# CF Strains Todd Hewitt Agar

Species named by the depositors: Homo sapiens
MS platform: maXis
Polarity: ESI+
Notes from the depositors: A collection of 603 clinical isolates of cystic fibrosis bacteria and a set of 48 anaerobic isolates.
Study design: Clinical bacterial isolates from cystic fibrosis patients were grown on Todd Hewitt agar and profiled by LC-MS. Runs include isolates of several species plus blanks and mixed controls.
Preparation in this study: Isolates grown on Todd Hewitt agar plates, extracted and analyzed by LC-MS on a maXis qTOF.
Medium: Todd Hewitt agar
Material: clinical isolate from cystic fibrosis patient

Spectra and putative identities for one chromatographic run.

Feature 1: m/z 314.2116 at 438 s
m/z:146.0606; intensity:37; id:C9H8NO+ | m/z:159.0664; intensity:32 | m/z:172.0772; intensity:38 | m/z:175.0614; intensity:100 | m/z:184.0753; intensity:20; id:C12H10NO+ | m/z:188.0716; intensity:30; id:C11H10NO2+ | m/z:198.0917; intensity:17; id:C13H12NO+ | m/z:199.1028; intensity:16 | m/z:296.3300; intensity:18 | m/z:314.2134; intensity:21; id:C20H28NO2+ precursor
-> Composition C20H28NO2+; not identified further. Class: Quinolines and derivatives. Confidence 0.96.
Candidates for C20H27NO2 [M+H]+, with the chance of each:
1-hydroxy-2-[(Z)-undec-4-enyl]quinolin-4-one, CCCCCCC=CCCCc1cc(=O)c2ccccc2n1O: 0.14
2-((Z)-undec-4'-enyl)-4-hydroxyquinoline N-oxide, CCCCCCC=CCCCc1cc(O)c2ccccc2[n+]1[O-]: 0.07
1-methoxy-3-methyl-2-[(E)-non-2-enyl]quinolin-4-one, CCCCCCC=CCc1c(C)c(=O)c2ccccc2n1OC: 0.05
other: 0.74

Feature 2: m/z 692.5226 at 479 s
m/z:108.0444; intensity:21; id:C6H6NO+ | m/z:135.0040; intensity:26 | m/z:147.1399; intensity:21 | m/z:313.2741; intensity:21; id:C19H37O3+ | m/z:376.2492; intensity:20; id:C22H34NO4+ | m/z:425.2211; intensity:31 | m/z:549.4875; intensity:39; id:C35H65O4+ | m/z:550.5062; intensity:30 | m/z:551.4973; intensity:100 | m/z:552.5018; intensity:33
-> [M+H]+ of PE 32:0, C37H74NO8P (rule-based lipid annotation).

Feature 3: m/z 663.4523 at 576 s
m/z:439.2000; intensity:52; id:C26H32O4P+ | m/z:495.2652; intensity:100; id:C30H40O4P+ | m/z:495.3430; intensity:16 | m/z:496.2726; intensity:31 | m/z:523.4681; intensity:25 | m/z:551.3307; intensity:62; id:C34H48O4P+ | m/z:552.3298; intensity:33 | m/z:607.3860; intensity:54 | m/z:608.3929; intensity:42 | m/z:661.4302; intensity:15
-> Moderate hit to Tris(2,4-di-tert-butylphenyl)phosphate, CC(C)(C)c1ccc(OP(=O)(Oc2ccc(C(C)(C)C)cc2C(C)(C)C)Oc2ccc(C(C)(C)C)cc2C(C)(C)C)c(C(C)(C)C)c1; C42H63O4P as [M+H]+. The formula is firmer than the structure.
